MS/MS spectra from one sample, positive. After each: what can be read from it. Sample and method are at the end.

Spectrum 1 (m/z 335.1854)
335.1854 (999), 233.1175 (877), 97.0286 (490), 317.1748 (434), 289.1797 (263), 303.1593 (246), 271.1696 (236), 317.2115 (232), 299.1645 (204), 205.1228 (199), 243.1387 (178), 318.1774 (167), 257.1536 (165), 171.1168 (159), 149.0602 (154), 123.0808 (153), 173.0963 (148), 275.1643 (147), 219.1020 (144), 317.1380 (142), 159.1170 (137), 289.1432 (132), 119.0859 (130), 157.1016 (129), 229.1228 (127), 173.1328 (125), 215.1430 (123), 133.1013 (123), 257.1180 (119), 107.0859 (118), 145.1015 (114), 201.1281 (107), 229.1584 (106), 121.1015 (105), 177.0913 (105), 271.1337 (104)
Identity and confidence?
Composition C19H27O5+; not identified further. Estimated probability 1.00. RT 7.9 min.
Peaks:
  m/z 97.0286 C5H5O2+
  m/z 107.0859 C8H11+
  m/z 119.0859 C9H11+
  m/z 121.1015 C9H13+
  m/z 123.0808 C8H11O+
  m/z 133.1013 C10H13+
  m/z 145.1015 C11H13+
  m/z 149.0602 C9H9O2+
  m/z 157.1016 C12H13+
  m/z 159.1170 C12H15+
  m/z 171.1168 C13H15+
  m/z 173.0963 C12H13O+
  m/z 173.1328 C13H17+
  m/z 177.0913 C11H13O2+
  m/z 201.1281 C14H17O+
  m/z 205.1228 C13H17O2+
  m/z 215.1430 C15H19O+
  m/z 219.1020 C13H15O3+
  m/z 229.1228 C15H17O2+
  m/z 229.1584 C16H21O+
  m/z 233.1175 C14H17O3+
  m/z 243.1387 C16H19O2+ (loss of C3H8O3)
  m/z 257.1180 C16H17O3+ (loss of C3H10O2)
  m/z 257.1536 C17H21O2+ (loss of C2H6O3)
  m/z 271.1337 C17H19O3+ (loss of C2H8O2)
  m/z 271.1696 C18H23O2+ (loss of CH2O2 + H2O)
  m/z 275.1643 C17H23O3+ (loss of C2H4O2)
  m/z 289.1432 C17H21O4+ (loss of C2H6O)
  m/z 289.1797 C18H25O3+ (loss of CH2O2)
  m/z 299.1645 C19H23O3+ (loss of 2 H2O)
  m/z 303.1593 C18H23O4+ (loss of CH4O)
  m/z 317.1748 C19H25O4+ (loss of H2O)
  m/z 335.1854 C19H27O5+ precursor

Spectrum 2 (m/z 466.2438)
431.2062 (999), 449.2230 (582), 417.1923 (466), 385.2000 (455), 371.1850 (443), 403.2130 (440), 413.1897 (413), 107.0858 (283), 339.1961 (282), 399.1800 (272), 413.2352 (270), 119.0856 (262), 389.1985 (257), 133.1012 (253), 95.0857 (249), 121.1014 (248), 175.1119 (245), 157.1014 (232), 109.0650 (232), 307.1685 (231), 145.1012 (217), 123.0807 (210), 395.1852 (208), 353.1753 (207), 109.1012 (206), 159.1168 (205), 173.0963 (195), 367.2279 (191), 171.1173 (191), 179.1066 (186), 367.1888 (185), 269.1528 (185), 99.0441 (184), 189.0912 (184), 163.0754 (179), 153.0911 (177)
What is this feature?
Ion C24H36NO8+, likely [M+NH4]+ of C24H32O8; structure open. Estimated probability 0.96. RT 7.9 min.
Peaks:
  m/z 95.0857 C7H11+
  m/z 99.0441 C5H7O2+
  m/z 107.0858 C8H11+
  m/z 109.0650 C7H9O+
  m/z 109.1012 C8H13+
  m/z 119.0856 C9H11+
  m/z 121.1014 C9H13+
  m/z 123.0807 C8H11O+
  m/z 133.1012 C10H13+
  m/z 145.1012 C11H13+
  m/z 153.0911 C9H13O2+
  m/z 157.1014 C12H13+
  m/z 159.1168 C12H15+
  m/z 163.0754 C10H11O2+
  m/z 171.1173 C13H15+
  m/z 173.0963 C12H13O+
  m/z 175.1119 C12H15O+
  m/z 179.1066 C11H15O2+
  m/z 189.0912 C12H13O2+
  m/z 339.1961 C22H27O3+
  m/z 353.1753 C22H25O4+
  m/z 371.1850 C22H27O5+ (loss of C2H9NO3)
  m/z 395.1852 C24H27O5+ (loss of H9NO3)
  m/z 399.1800 C23H27O6+ (loss of CH9NO2)
  m/z 403.2130 C23H31O6+ (loss of CH5NO2)
  m/z 417.1923 C23H29O7+ (loss of CH7NO)
  m/z 431.2062 C24H31O7+ (loss of H2O + NH3)

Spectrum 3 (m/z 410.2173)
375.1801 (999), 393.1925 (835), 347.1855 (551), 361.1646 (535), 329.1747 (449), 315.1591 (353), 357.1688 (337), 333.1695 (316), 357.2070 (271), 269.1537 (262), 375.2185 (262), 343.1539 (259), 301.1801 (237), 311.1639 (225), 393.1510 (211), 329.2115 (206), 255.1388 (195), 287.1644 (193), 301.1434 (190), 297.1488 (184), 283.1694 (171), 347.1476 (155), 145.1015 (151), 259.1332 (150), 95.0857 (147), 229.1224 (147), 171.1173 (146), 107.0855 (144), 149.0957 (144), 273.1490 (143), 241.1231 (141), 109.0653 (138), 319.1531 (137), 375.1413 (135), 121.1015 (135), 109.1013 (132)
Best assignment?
Ion C21H32NO7+, likely [M+NH4]+ of C21H28O7; structure open. Estimated probability 0.95. RT 7.9 min.
Peaks:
  m/z 95.0857 C7H11+
  m/z 107.0855 C8H11+
  m/z 109.0653 C7H9O+
  m/z 109.1013 C8H13+
  m/z 121.1015 C9H13+
  m/z 145.1015 C11H13+
  m/z 149.0957 C10H13O+
  m/z 171.1173 C13H15+
  m/z 229.1224 C15H17O2+
  m/z 259.1332 C16H19O3+
  m/z 269.1537 C18H21O2+
  m/z 273.1490 C17H21O3+
  m/z 283.1694 C19H23O2+
  m/z 287.1644 C18H23O3+
  m/z 297.1488 C19H21O3+
  m/z 301.1434 C18H21O4+
  m/z 301.1801 C19H25O3+
  m/z 311.1639 C20H23O3+ (loss of CH9NO4)
  m/z 315.1591 C19H23O4+ (loss of C2H9NO3)
  m/z 329.1747 C20H25O4+ (loss of CH7NO3)
  m/z 333.1695 C19H25O5+ (loss of C2H7NO2)
  m/z 343.1539 C20H23O5+ (loss of CH9NO2)
  m/z 347.1855 C20H27O5+ (loss of CH5NO2)
  m/z 361.1646 C20H25O6+ (loss of CH7NO)
  m/z 375.1801 C21H27O6+ (loss of H2O + NH3)

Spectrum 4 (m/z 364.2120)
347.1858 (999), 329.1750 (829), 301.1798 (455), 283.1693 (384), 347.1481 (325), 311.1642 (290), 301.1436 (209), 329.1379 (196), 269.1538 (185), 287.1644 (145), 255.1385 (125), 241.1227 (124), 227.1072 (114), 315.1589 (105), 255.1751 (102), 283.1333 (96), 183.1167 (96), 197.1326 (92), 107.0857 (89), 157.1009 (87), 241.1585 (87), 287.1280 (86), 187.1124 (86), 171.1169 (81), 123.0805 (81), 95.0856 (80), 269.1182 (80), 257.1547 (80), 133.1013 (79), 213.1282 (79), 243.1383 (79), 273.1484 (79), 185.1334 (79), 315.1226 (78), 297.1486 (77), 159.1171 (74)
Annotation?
Ion C20H30NO5+, likely [M+NH4]+ of C20H26O5; structure open. Estimated probability 0.98. RT 7.9 min.
Peaks:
  m/z 95.0856 C7H11+
  m/z 107.0857 C8H11+
  m/z 123.0805 C8H11O+
  m/z 133.1013 C10H13+
  m/z 157.1009 C12H13+
  m/z 159.1171 C12H15+
  m/z 171.1169 C13H15+
  m/z 183.1167 C14H15+
  m/z 185.1334 C14H17+
  m/z 187.1124 C13H15O+
  m/z 197.1326 C15H17+
  m/z 213.1282 C15H17O+
  m/z 241.1585 C17H21O+
  m/z 243.1383 C16H19O2+
  m/z 255.1385 C17H19O2+
  m/z 255.1751 C18H23O+
  m/z 257.1547 C17H21O2+
  m/z 269.1182 C17H17O3+ (loss of C3H13NO2)
  m/z 269.1538 C18H21O2+ (loss of C2H9NO3)
  m/z 273.1484 C17H21O3+ (loss of C3H9NO2)
  m/z 283.1333 C18H19O3+ (loss of C2H11NO2)
  m/z 283.1693 C19H23O2+ (loss of CH7NO3)
  m/z 287.1280 C17H19O4+ (loss of C3H11NO)
  m/z 287.1644 C18H23O3+ (loss of C2H7NO2)
  m/z 297.1486 C19H21O3+ (loss of CH9NO2)
  m/z 301.1436 C18H21O4+ (loss of C2H9NO)
  m/z 301.1798 C19H25O3+ (loss of CH5NO2)
  m/z 311.1642 C20H23O3+ (loss of 2 H2O + NH3)
  m/z 315.1589 C19H23O4+ (loss of CH7NO)
  m/z 329.1750 C20H25O4+ (loss of H2O + NH3)
  m/z 347.1858 C20H27O5+ (loss of NH3)

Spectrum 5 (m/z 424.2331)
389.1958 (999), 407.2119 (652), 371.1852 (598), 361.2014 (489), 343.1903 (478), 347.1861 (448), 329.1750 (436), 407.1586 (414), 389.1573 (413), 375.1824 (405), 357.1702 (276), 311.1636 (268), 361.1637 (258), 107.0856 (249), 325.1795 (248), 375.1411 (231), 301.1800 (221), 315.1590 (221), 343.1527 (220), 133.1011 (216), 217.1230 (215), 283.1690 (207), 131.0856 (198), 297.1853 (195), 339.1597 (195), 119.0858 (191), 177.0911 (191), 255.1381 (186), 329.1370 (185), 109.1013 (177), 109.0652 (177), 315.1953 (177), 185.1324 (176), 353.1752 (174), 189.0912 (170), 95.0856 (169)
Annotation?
Ion C22H34NO7+, likely [M+NH4]+ of C22H30O7; structure open. Estimated probability 0.93. RT 7.9 min.
Peaks:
  m/z 95.0856 C7H11+
  m/z 107.0856 C8H11+
  m/z 109.0652 C7H9O+
  m/z 109.1013 C8H13+
  m/z 119.0858 C9H11+
  m/z 131.0856 C10H11+
  m/z 133.1011 C10H13+
  m/z 177.0911 C11H13O2+
  m/z 185.1324 C14H17+
  m/z 189.0912 C12H13O2+
  m/z 217.1230 C14H17O2+
  m/z 283.1690 C19H23O2+
  m/z 297.1853 C20H25O2+
  m/z 301.1800 C19H25O3+
  m/z 311.1636 C20H23O3+
  m/z 315.1590 C19H23O4+
  m/z 315.1953 C20H27O3+
  m/z 325.1795 C21H25O3+ (loss of CH9NO4)
  m/z 329.1750 C20H25O4+ (loss of C2H9NO3)
  m/z 339.1597 C21H23O4+ (loss of CH11NO3)
  m/z 343.1903 C21H27O4+ (loss of CH7NO3)
  m/z 347.1861 C20H27O5+ (loss of C2H7NO2)
  m/z 353.1752 C22H25O4+ (loss of H9NO3)
  m/z 357.1702 C21H25O5+ (loss of CH9NO2)
  m/z 361.2014 C21H29O5+ (loss of CH5NO2)
  m/z 371.1852 C22H27O5+ (loss of 2 H2O + NH3)
  m/z 389.1958 C22H29O6+ (loss of H2O + NH3)

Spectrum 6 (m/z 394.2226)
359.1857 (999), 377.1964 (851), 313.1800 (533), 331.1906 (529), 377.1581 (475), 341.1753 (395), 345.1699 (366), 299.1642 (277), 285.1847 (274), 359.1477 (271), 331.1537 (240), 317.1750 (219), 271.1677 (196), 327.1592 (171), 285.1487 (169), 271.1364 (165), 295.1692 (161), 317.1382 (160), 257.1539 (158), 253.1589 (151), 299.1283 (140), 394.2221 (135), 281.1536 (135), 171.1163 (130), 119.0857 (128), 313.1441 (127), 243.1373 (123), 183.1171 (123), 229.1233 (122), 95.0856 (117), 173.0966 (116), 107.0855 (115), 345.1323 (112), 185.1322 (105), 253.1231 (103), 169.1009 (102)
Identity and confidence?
Ion C21H32NO6+, likely [M+NH4]+ of C21H28O6; structure open. Estimated probability 0.98. RT 7.9 min.
Peaks:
  m/z 95.0856 C7H11+
  m/z 107.0855 C8H11+
  m/z 119.0857 C9H11+
  m/z 169.1009 C13H13+
  m/z 171.1163 C13H15+
  m/z 173.0966 C12H13O+
  m/z 183.1171 C14H15+
  m/z 185.1322 C14H17+
  m/z 229.1233 C15H17O2+
  m/z 243.1373 C16H19O2+
  m/z 253.1589 C18H21O+
  m/z 257.1539 C17H21O2+
  m/z 281.1536 C19H21O2+
  m/z 285.1487 C18H21O3+
  m/z 285.1847 C19H25O2+
  m/z 295.1692 C20H23O2+ (loss of CH9NO4)
  m/z 299.1283 C18H19O4+ (loss of C3H13NO2)
  m/z 299.1642 C19H23O3+ (loss of C2H9NO3)
  m/z 313.1441 C19H21O4+ (loss of C2H11NO2)
  m/z 313.1800 C20H25O3+ (loss of CH7NO3)
  m/z 317.1382 C18H21O5+ (loss of C3H11NO)
  m/z 317.1750 C19H25O4+ (loss of C2H7NO2)
  m/z 327.1592 C20H23O4+ (loss of CH9NO2)
  m/z 331.1537 C19H23O5+ (loss of C2H9NO)
  m/z 331.1906 C20H27O4+ (loss of CH5NO2)
  m/z 341.1753 C21H25O4+ (loss of 2 H2O + NH3)
  m/z 345.1699 C20H25O5+ (loss of CH7NO)
  m/z 359.1857 C21H27O5+ (loss of H2O + NH3)
  m/z 377.1964 C21H29O6+ (loss of NH3)
  m/z 394.2221 C21H32NO6+ precursor

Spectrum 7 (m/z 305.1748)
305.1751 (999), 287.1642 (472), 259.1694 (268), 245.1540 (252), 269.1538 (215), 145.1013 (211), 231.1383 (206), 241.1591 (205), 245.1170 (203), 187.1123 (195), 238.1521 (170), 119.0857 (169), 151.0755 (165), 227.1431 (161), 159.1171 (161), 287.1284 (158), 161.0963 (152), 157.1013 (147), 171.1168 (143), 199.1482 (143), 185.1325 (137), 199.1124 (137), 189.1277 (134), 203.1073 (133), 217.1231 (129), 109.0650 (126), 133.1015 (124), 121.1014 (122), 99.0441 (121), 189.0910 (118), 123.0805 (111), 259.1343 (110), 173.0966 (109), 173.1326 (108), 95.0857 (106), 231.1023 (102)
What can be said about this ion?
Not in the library, but it fragments like parthenolide (C=C1C(=O)OC2C1CCC(C)=CCCC1(C)OC21) offset by +56.0262 = +C3H4O. That gives C18H24O4 ([M+H]+). Treat the relationship as a lead only. RT 7.9 min.
Peaks:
  m/z 95.0857 C7H11+
  m/z 109.0650 C7H9O+
  m/z 119.0857 C9H11+
  m/z 121.1014 C9H13+
  m/z 123.0805 C8H11O+
  m/z 133.1015 C10H13+
  m/z 145.1013 C11H13+
  m/z 151.0755 C9H11O2+
  m/z 157.1013 C12H13+
  m/z 159.1171 C12H15+
  m/z 161.0963 C11H13O+
  m/z 171.1168 C13H15+
  m/z 173.0966 C12H13O+
  m/z 185.1325 C14H17+
  m/z 187.1123 C13H15O+
  m/z 189.0910 C12H13O2+
  m/z 189.1277 C13H17O+
  m/z 199.1124 C14H15O+
  m/z 203.1073 C13H15O2+
  m/z 217.1231 C14H17O2+ (loss of C4H8O2)
  m/z 227.1431 C16H19O+ (loss of C2H6O3)
  m/z 231.1023 C14H15O3+ (loss of C4H10O)
  m/z 231.1383 C15H19O2+ (loss of C3H6O2)
  m/z 241.1591 C17H21O+ (loss of CH2O2 + H2O)
  m/z 245.1170 C15H17O3+ (loss of C3H8O)
  m/z 245.1540 C16H21O2+ (loss of C2H4O2)
  m/z 259.1694 C17H23O2+ (loss of CH2O2)
  m/z 269.1538 C18H21O2+ (loss of 2 H2O)
  m/z 287.1642 C18H23O3+ (loss of H2O)
  m/z 305.1751 C18H25O4+ precursor

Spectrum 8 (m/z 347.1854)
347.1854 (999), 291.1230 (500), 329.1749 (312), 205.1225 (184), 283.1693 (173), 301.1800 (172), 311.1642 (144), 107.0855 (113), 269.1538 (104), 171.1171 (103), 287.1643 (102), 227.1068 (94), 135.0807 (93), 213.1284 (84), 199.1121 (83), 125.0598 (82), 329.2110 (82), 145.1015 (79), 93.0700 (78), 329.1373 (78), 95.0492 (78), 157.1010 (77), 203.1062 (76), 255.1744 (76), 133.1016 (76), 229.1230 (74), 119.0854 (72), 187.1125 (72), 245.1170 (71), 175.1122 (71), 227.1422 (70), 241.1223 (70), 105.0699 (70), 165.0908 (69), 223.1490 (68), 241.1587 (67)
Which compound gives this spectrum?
Composition C20H27O5+; not identified further. Estimated probability 1.00. RT 7.9 min.
Peaks:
  m/z 93.0700 C7H9+
  m/z 95.0492 C6H7O+
  m/z 105.0699 C8H9+
  m/z 107.0855 C8H11+
  m/z 119.0854 C9H11+
  m/z 125.0598 C7H9O2+
  m/z 133.1016 C10H13+
  m/z 135.0807 C9H11O+
  m/z 145.1015 C11H13+
  m/z 157.1010 C12H13+
  m/z 165.0908 C10H13O2+
  m/z 171.1171 C13H15+
  m/z 175.1122 C12H15O+
  m/z 187.1125 C13H15O+
  m/z 199.1121 C14H15O+
  m/z 203.1062 C13H15O2+
  m/z 205.1225 C13H17O2+
  m/z 213.1284 C15H17O+
  m/z 223.1490 C17H19+
  m/z 227.1068 C15H15O2+
  m/z 229.1230 C15H17O2+
  m/z 241.1223 C16H17O2+
  m/z 241.1587 C17H21O+
  m/z 245.1170 C15H17O3+
  m/z 255.1744 C18H23O+ (loss of C2H4O4)
  m/z 269.1538 C18H21O2+ (loss of C2H6O3)
  m/z 283.1693 C19H23O2+ (loss of CH2O2 + H2O)
  m/z 287.1643 C18H23O3+ (loss of C2H4O2)
  m/z 291.1230 C16H19O5+ (loss of C4H8)
  m/z 301.1800 C19H25O3+ (loss of CH2O2)
  m/z 311.1642 C20H23O3+ (loss of 2 H2O)
  m/z 329.1749 C20H25O4+ (loss of H2O)
  m/z 347.1854 C20H27O5+ precursor

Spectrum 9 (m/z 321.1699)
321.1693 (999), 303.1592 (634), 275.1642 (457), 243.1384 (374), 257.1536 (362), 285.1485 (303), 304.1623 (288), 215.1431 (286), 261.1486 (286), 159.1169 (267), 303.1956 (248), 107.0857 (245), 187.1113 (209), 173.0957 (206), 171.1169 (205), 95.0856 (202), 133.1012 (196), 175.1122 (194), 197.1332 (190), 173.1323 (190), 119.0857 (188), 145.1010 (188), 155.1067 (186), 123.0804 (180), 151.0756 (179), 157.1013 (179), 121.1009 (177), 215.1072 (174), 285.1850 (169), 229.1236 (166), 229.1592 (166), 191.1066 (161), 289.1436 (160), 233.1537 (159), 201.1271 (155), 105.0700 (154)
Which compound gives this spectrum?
Ion C18H25O5+, likely [M+H]+ of C18H24O5; structure open. Estimated probability 0.88. RT 7.9 min.
Peaks:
  m/z 95.0856 C7H11+
  m/z 105.0700 C8H9+
  m/z 107.0857 C8H11+
  m/z 119.0857 C9H11+
  m/z 121.1009 C9H13+
  m/z 123.0804 C8H11O+
  m/z 133.1012 C10H13+
  m/z 145.1010 C11H13+
  m/z 151.0756 C9H11O2+
  m/z 155.1067 C9H15O2+
  m/z 157.1013 C12H13+
  m/z 159.1169 C12H15+
  m/z 171.1169 C13H15+
  m/z 173.0957 C12H13O+
  m/z 173.1323 C13H17+
  m/z 175.1122 C12H15O+
  m/z 187.1113 C13H15O+
  m/z 191.1066 C12H15O2+
  m/z 197.1332 C15H17+
  m/z 201.1271 C14H17O+
  m/z 215.1072 C14H15O2+
  m/z 215.1431 C15H19O+
  m/z 229.1592 C16H21O+ (loss of C2H4O4)
  m/z 233.1537 C15H21O2+ (loss of C3H4O3)
  m/z 243.1384 C16H19O2+ (loss of C2H6O3)
  m/z 257.1536 C17H21O2+ (loss of CH2O2 + H2O)
  m/z 261.1486 C16H21O3+ (loss of C2H4O2)
  m/z 275.1642 C17H23O3+ (loss of CH2O2)
  m/z 285.1485 C18H21O3+ (loss of 2 H2O)
  m/z 289.1436 C17H21O4+ (loss of CH4O)
  m/z 303.1592 C18H23O4+ (loss of H2O)
  m/z 321.1693 C18H25O5+ precursor

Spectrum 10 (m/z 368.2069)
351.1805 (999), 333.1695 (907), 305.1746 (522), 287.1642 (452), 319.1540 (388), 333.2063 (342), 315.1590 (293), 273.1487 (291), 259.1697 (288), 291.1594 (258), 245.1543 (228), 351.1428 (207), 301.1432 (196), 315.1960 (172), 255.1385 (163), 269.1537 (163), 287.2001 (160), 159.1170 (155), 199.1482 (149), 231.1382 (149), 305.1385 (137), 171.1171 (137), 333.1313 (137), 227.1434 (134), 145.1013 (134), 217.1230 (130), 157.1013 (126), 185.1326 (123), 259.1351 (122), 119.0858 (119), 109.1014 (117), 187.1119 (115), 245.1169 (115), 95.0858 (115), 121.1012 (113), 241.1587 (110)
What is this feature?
Ion C19H30NO6+, likely [M+NH4]+ of C19H26O6; structure open. Estimated probability 0.98. RT 8.0 min.
Peaks:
  m/z 95.0858 C7H11+
  m/z 109.1014 C8H13+
  m/z 119.0858 C9H11+
  m/z 121.1012 C9H13+
  m/z 145.1013 C11H13+
  m/z 157.1013 C12H13+
  m/z 159.1170 C12H15+
  m/z 171.1171 C13H15+
  m/z 185.1326 C14H17+
  m/z 187.1119 C13H15O+
  m/z 199.1482 C15H19+
  m/z 217.1230 C14H17O2+
  m/z 227.1434 C16H19O+
  m/z 231.1382 C15H19O2+
  m/z 241.1587 C17H21O+
  m/z 245.1543 C16H21O2+
  m/z 255.1385 C17H19O2+
  m/z 259.1697 C17H23O2+
  m/z 269.1537 C18H21O2+ (loss of CH9NO4)
  m/z 273.1487 C17H21O3+ (loss of C2H9NO3)
  m/z 287.1642 C18H23O3+ (loss of CH7NO3)
  m/z 291.1594 C17H23O4+ (loss of C2H7NO2)
  m/z 301.1432 C18H21O4+ (loss of CH9NO2)
  m/z 305.1385 C17H21O5+ (loss of C2H9NO)
  m/z 305.1746 C18H25O4+ (loss of CH5NO2)
  m/z 315.1590 C19H23O4+ (loss of 2 H2O + NH3)
  m/z 319.1540 C18H23O5+ (loss of CH7NO)
  m/z 333.1695 C19H25O5+ (loss of H2O + NH3)
  m/z 351.1805 C19H27O6+ (loss of NH3)

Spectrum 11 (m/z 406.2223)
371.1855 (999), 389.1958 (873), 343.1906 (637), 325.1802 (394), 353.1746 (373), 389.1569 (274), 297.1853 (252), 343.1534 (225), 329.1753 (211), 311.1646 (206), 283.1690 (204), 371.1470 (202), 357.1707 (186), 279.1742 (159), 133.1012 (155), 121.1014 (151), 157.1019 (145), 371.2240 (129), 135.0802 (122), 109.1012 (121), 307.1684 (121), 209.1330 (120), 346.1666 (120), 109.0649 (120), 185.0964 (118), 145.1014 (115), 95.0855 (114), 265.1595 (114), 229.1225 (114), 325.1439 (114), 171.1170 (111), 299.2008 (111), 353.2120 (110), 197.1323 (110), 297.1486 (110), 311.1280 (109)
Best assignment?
Ion C22H32NO6+, likely [M+NH4]+ of C22H28O6; structure open. Estimated probability 0.96. RT 8.0 min.
Peaks:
  m/z 95.0855 C7H11+
  m/z 109.0649 C7H9O+
  m/z 109.1012 C8H13+
  m/z 121.1014 C9H13+
  m/z 133.1012 C10H13+
  m/z 135.0802 C9H11O+
  m/z 145.1014 C11H13+
  m/z 157.1019 C12H13+
  m/z 171.1170 C13H15+
  m/z 185.0964 C13H13O+
  m/z 197.1323 C15H17+
  m/z 209.1330 C16H17+
  m/z 229.1225 C15H17O2+
  m/z 265.1595 C19H21O+
  m/z 279.1742 C20H23O+
  m/z 283.1690 C19H23O2+
  m/z 297.1486 C19H21O3+
  m/z 297.1853 C20H25O2+
  m/z 299.2008 C20H27O2+
  m/z 311.1280 C19H19O4+ (loss of C3H13NO2)
  m/z 311.1646 C20H23O3+ (loss of C2H9NO3)
  m/z 325.1439 C20H21O4+ (loss of C2H11NO2)
  m/z 325.1802 C21H25O3+ (loss of CH7NO3)
  m/z 329.1753 C20H25O4+ (loss of C2H7NO2)
  m/z 343.1534 C20H23O5+ (loss of C2H9NO)
  m/z 343.1906 C21H27O4+ (loss of CH5NO2)
  m/z 353.1746 C22H25O4+ (loss of 2 H2O + NH3)
  m/z 357.1707 C21H25O5+ (loss of CH7NO)
  m/z 371.1855 C22H27O5+ (loss of H2O + NH3)
  m/z 389.1958 C22H29O6+ (loss of NH3)

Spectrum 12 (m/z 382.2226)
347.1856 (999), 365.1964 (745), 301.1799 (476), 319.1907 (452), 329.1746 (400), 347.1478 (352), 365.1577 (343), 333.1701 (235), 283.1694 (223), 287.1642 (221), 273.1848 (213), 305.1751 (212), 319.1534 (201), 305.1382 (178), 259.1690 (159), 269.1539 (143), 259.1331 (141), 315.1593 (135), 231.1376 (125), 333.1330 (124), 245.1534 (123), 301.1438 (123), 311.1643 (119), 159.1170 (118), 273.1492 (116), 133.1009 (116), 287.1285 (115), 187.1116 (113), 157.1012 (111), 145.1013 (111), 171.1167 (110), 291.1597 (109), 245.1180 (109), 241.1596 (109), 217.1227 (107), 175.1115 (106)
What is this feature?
Ion C20H32NO6+, likely [M+NH4]+ of C20H28O6; structure open. Estimated probability 0.93. RT 8.0 min.
Peaks:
  m/z 133.1009 C10H13+
  m/z 145.1013 C11H13+
  m/z 157.1012 C12H13+
  m/z 159.1170 C12H15+
  m/z 171.1167 C13H15+
  m/z 175.1115 C12H15O+
  m/z 187.1116 C13H15O+
  m/z 217.1227 C14H17O2+
  m/z 231.1376 C15H19O2+
  m/z 241.1596 C17H21O+
  m/z 245.1534 C16H21O2+
  m/z 259.1690 C17H23O2+
  m/z 269.1539 C18H21O2+
  m/z 273.1492 C17H21O3+
  m/z 273.1848 C18H25O2+
  m/z 283.1694 C19H23O2+ (loss of CH9NO4)
  m/z 287.1285 C17H19O4+ (loss of C3H13NO2)
  m/z 287.1642 C18H23O3+ (loss of C2H9NO3)
  m/z 291.1597 C17H23O4+ (loss of C3H9NO2)
  m/z 301.1438 C18H21O4+ (loss of C2H11NO2)
  m/z 301.1799 C19H25O3+ (loss of CH7NO3)
  m/z 305.1382 C17H21O5+ (loss of C3H11NO)
  m/z 305.1751 C18H25O4+ (loss of C2H7NO2)
  m/z 311.1643 C20H23O3+ (loss of H9NO3)
  m/z 315.1593 C19H23O4+ (loss of CH9NO2)
  m/z 319.1534 C18H23O5+ (loss of C2H9NO)
  m/z 319.1907 C19H27O4+ (loss of CH5NO2)
  m/z 329.1746 C20H25O4+ (loss of 2 H2O + NH3)
  m/z 333.1701 C19H25O5+ (loss of CH7NO)
  m/z 347.1856 C20H27O5+ (loss of H2O + NH3)
  m/z 365.1964 C20H29O6+ (loss of NH3)

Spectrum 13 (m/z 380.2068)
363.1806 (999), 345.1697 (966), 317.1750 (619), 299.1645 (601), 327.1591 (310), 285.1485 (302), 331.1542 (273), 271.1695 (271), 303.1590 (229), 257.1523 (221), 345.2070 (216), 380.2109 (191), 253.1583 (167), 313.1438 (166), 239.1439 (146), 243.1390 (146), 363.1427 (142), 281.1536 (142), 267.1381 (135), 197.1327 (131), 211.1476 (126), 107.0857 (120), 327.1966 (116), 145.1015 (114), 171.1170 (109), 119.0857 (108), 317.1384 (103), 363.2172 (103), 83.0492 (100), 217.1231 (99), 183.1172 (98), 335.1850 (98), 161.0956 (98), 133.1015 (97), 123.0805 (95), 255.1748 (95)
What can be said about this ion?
Ion C20H30NO6+, likely [M+NH4]+ of C20H26O6; structure open. Estimated probability 0.97. RT 8.0 min.
Peaks:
  m/z 83.0492 C5H7O+
  m/z 107.0857 C8H11+
  m/z 119.0857 C9H11+
  m/z 123.0805 C8H11O+
  m/z 133.1015 C10H13+
  m/z 145.1015 C11H13+
  m/z 161.0956 C11H13O+
  m/z 171.1170 C13H15+
  m/z 183.1172 C14H15+
  m/z 197.1327 C15H17+
  m/z 211.1476 C16H19+
  m/z 217.1231 C14H17O2+
  m/z 239.1439 C17H19O+
  m/z 243.1390 C16H19O2+
  m/z 253.1583 C18H21O+
  m/z 255.1748 C18H23O+
  m/z 267.1381 C18H19O2+
  m/z 271.1695 C18H23O2+
  m/z 281.1536 C19H21O2+ (loss of CH9NO4)
  m/z 285.1485 C18H21O3+ (loss of C2H9NO3)
  m/z 299.1645 C19H23O3+ (loss of CH7NO3)
  m/z 303.1590 C18H23O4+ (loss of C2H7NO2)
  m/z 313.1438 C19H21O4+ (loss of CH9NO2)
  m/z 317.1384 C18H21O5+ (loss of C2H9NO)
  m/z 317.1750 C19H25O4+ (loss of CH5NO2)
  m/z 327.1591 C20H23O4+ (loss of 2 H2O + NH3)
  m/z 331.1542 C19H23O5+ (loss of CH7NO)
  m/z 335.1850 C19H27O5+ (loss of CH3NO)
  m/z 345.1697 C20H25O5+ (loss of H2O + NH3)
  m/z 363.1806 C20H27O6+ (loss of NH3)
  m/z 380.2109 C20H30NO6+ precursor

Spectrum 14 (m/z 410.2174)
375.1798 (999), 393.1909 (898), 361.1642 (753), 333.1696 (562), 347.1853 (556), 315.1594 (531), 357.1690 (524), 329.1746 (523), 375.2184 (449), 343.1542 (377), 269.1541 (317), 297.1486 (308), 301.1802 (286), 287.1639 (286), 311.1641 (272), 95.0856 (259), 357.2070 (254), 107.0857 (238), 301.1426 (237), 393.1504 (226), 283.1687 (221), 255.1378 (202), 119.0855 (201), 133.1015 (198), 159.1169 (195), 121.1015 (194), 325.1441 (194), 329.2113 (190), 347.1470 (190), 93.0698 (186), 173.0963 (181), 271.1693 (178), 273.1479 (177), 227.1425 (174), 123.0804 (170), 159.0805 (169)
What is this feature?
Ion C21H32NO7+, likely [M+NH4]+ of C21H28O7; structure open. Estimated probability 0.96. RT 8.0 min.
Peaks:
  m/z 93.0698 C7H9+
  m/z 95.0856 C7H11+
  m/z 107.0857 C8H11+
  m/z 119.0855 C9H11+
  m/z 121.1015 C9H13+
  m/z 123.0804 C8H11O+
  m/z 133.1015 C10H13+
  m/z 159.0805 C11H11O+
  m/z 159.1169 C12H15+
  m/z 173.0963 C12H13O+
  m/z 227.1425 C16H19O+
  m/z 269.1541 C18H21O2+
  m/z 271.1693 C18H23O2+
  m/z 273.1479 C17H21O3+
  m/z 283.1687 C19H23O2+
  m/z 287.1639 C18H23O3+
  m/z 297.1486 C19H21O3+
  m/z 301.1802 C19H25O3+
  m/z 311.1641 C20H23O3+ (loss of CH9NO4)
  m/z 315.1594 C19H23O4+ (loss of C2H9NO3)
  m/z 325.1441 C20H21O4+ (loss of CH11NO3)
  m/z 329.1746 C20H25O4+ (loss of CH7NO3)
  m/z 333.1696 C19H25O5+ (loss of C2H7NO2)
  m/z 343.1542 C20H23O5+ (loss of CH9NO2)
  m/z 347.1853 C20H27O5+ (loss of CH5NO2)
  m/z 357.1690 C21H25O5+ (loss of 2 H2O + NH3)
  m/z 361.1642 C20H25O6+ (loss of CH7NO)
  m/z 375.1798 C21H27O6+ (loss of H2O + NH3)
  m/z 393.1909 C21H29O7+ (loss of NH3)

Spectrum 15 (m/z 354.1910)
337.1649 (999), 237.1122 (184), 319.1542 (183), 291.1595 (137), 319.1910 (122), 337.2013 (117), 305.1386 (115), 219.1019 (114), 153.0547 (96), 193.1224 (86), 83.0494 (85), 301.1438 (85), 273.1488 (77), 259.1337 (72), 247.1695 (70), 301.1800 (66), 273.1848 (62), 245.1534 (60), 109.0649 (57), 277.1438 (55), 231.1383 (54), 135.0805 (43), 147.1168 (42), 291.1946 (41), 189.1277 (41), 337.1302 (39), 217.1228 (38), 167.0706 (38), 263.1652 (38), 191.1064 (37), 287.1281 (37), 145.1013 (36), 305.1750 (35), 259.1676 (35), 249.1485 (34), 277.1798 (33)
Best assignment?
Ion C18H28NO6+, likely [M+NH4]+ of C18H24O6; structure open. Estimated probability 0.99. RT 8.0 min.
Peaks:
  m/z 83.0494 C5H7O+
  m/z 109.0649 C7H9O+
  m/z 135.0805 C9H11O+
  m/z 147.1168 C11H15+
  m/z 153.0547 C8H9O3+
  m/z 189.1277 C13H17O+
  m/z 193.1224 C12H17O2+
  m/z 219.1019 C13H15O3+
  m/z 231.1383 C15H19O2+
  m/z 237.1122 C13H17O4+
  m/z 245.1534 C16H21O2+
  m/z 247.1695 C16H23O2+
  m/z 259.1337 C16H19O3+ (loss of C2H9NO3)
  m/z 273.1488 C17H21O3+ (loss of CH7NO3)
  m/z 277.1438 C16H21O4+ (loss of C2H7NO2)
  m/z 291.1595 C17H23O4+ (loss of CH5NO2)
  m/z 301.1438 C18H21O4+ (loss of 2 H2O + NH3)
  m/z 305.1386 C17H21O5+ (loss of CH7NO)
  m/z 319.1542 C18H23O5+ (loss of H2O + NH3)
  m/z 337.1649 C18H25O6+ (loss of NH3)

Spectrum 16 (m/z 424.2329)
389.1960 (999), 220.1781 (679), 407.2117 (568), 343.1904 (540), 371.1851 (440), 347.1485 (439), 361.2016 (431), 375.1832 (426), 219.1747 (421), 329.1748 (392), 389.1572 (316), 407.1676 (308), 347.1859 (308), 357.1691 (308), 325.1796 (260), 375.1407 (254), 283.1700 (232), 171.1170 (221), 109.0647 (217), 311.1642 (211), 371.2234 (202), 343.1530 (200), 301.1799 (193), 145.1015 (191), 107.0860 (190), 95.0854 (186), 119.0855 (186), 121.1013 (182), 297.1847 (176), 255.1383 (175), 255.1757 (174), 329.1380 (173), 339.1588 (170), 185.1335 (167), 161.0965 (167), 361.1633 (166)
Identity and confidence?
Ion C22H34NO7+, likely [M+NH4]+ of C22H30O7; structure open. Estimated probability 0.93. RT 8.0 min.
Peaks:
  m/z 95.0854 C7H11+
  m/z 107.0860 C8H11+
  m/z 109.0647 C7H9O+
  m/z 119.0855 C9H11+
  m/z 121.1013 C9H13+
  m/z 145.1015 C11H13+
  m/z 161.0965 C11H13O+
  m/z 171.1170 C13H15+
  m/z 185.1335 C14H17+
  m/z 219.1747 C15H23O+
  m/z 283.1700 C19H23O2+
  m/z 297.1847 C20H25O2+
  m/z 301.1799 C19H25O3+
  m/z 311.1642 C20H23O3+
  m/z 325.1796 C21H25O3+ (loss of CH9NO4)
  m/z 329.1380 C19H21O5+ (loss of C3H13NO2)
  m/z 329.1748 C20H25O4+ (loss of C2H9NO3)
  m/z 339.1588 C21H23O4+ (loss of CH11NO3)
  m/z 343.1904 C21H27O4+ (loss of CH7NO3)
  m/z 347.1485 C19H23O6+ (loss of C3H11NO)
  m/z 347.1859 C20H27O5+ (loss of C2H7NO2)
  m/z 357.1691 C21H25O5+ (loss of CH9NO2)
  m/z 361.2016 C21H29O5+ (loss of CH5NO2)
  m/z 371.1851 C22H27O5+ (loss of 2 H2O + NH3)
  m/z 389.1960 C22H29O6+ (loss of H2O + NH3)

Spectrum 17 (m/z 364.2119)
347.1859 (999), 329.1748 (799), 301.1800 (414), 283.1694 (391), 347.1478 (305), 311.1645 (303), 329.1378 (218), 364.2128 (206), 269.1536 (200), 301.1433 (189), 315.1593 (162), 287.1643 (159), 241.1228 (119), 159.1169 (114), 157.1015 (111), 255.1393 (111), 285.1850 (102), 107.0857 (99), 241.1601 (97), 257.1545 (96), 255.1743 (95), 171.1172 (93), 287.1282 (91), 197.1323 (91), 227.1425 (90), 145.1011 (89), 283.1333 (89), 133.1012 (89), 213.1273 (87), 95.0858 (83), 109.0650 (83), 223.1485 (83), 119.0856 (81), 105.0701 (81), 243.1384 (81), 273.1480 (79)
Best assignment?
Ion C20H30NO5+, likely [M+NH4]+ of C20H26O5; structure open. Estimated probability 0.99. RT 8.0 min.
Peaks:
  m/z 95.0858 C7H11+
  m/z 105.0701 C8H9+
  m/z 107.0857 C8H11+
  m/z 109.0650 C7H9O+
  m/z 119.0856 C9H11+
  m/z 133.1012 C10H13+
  m/z 145.1011 C11H13+
  m/z 157.1015 C12H13+
  m/z 159.1169 C12H15+
  m/z 171.1172 C13H15+
  m/z 197.1323 C15H17+
  m/z 213.1273 C15H17O+
  m/z 223.1485 C17H19+
  m/z 227.1425 C16H19O+
  m/z 243.1384 C16H19O2+
  m/z 255.1743 C18H23O+
  m/z 257.1545 C17H21O2+
  m/z 269.1536 C18H21O2+ (loss of C2H9NO3)
  m/z 273.1480 C17H21O3+ (loss of C3H9NO2)
  m/z 283.1333 C18H19O3+ (loss of C2H11NO2)
  m/z 283.1694 C19H23O2+ (loss of CH7NO3)
  m/z 285.1850 C19H25O2+ (loss of CH5NO3)
  m/z 287.1282 C17H19O4+ (loss of C3H11NO)
  m/z 287.1643 C18H23O3+ (loss of C2H7NO2)
  m/z 301.1433 C18H21O4+ (loss of C2H9NO)
  m/z 301.1800 C19H25O3+ (loss of CH5NO2)
  m/z 311.1645 C20H23O3+ (loss of 2 H2O + NH3)
  m/z 315.1593 C19H23O4+ (loss of CH7NO)
  m/z 329.1748 C20H25O4+ (loss of H2O + NH3)
  m/z 347.1859 C20H27O5+ (loss of NH3)
  m/z 364.2128 C20H30NO5+ precursor

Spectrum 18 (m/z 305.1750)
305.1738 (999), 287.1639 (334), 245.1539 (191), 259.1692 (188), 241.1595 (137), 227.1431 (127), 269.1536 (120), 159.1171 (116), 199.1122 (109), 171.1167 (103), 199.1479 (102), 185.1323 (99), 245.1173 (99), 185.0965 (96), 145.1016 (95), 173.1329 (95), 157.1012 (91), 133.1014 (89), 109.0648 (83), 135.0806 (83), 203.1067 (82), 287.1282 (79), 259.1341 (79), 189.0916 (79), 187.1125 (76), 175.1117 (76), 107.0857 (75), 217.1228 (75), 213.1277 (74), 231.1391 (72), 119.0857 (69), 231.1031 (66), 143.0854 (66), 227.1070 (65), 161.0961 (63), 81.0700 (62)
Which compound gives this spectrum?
Composition C18H25O4+; not identified further. Estimated probability 1.00. RT 8.0 min.
Peaks:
  m/z 81.0700 C6H9+
  m/z 107.0857 C8H11+
  m/z 109.0648 C7H9O+
  m/z 119.0857 C9H11+
  m/z 133.1014 C10H13+
  m/z 135.0806 C9H11O+
  m/z 143.0854 C11H11+
  m/z 145.1016 C11H13+
  m/z 157.1012 C12H13+
  m/z 159.1171 C12H15+
  m/z 161.0961 C11H13O+
  m/z 171.1167 C13H15+
  m/z 173.1329 C13H17+
  m/z 175.1117 C12H15O+
  m/z 185.0965 C13H13O+
  m/z 185.1323 C14H17+
  m/z 187.1125 C13H15O+
  m/z 189.0916 C12H13O2+
  m/z 199.1122 C14H15O+
  m/z 199.1479 C15H19+
  m/z 203.1067 C13H15O2+
  m/z 213.1277 C15H17O+ (loss of C3H8O3)
  m/z 217.1228 C14H17O2+ (loss of C4H8O2)
  m/z 227.1070 C15H15O2+ (loss of C3H10O2)
  m/z 227.1431 C16H19O+ (loss of C2H6O3)
  m/z 231.1391 C15H19O2+ (loss of C3H6O2)
  m/z 241.1595 C17H21O+ (loss of CH2O2 + H2O)
  m/z 245.1173 C15H17O3+ (loss of C3H8O)
  m/z 245.1539 C16H21O2+ (loss of C2H4O2)
  m/z 259.1341 C16H19O3+ (loss of C2H6O)
  m/z 259.1692 C17H23O2+ (loss of CH2O2)
  m/z 269.1536 C18H21O2+ (loss of 2 H2O)
  m/z 287.1639 C18H23O3+ (loss of H2O)
  m/z 305.1738 C18H25O4+ precursor

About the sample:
Source given for the study: Ocean Environmental Samples
Instrument: Q Exactive
Method: Q Exactive
Dataset: 220420 EcoHABMBARI0421 EnvMetabOrbi
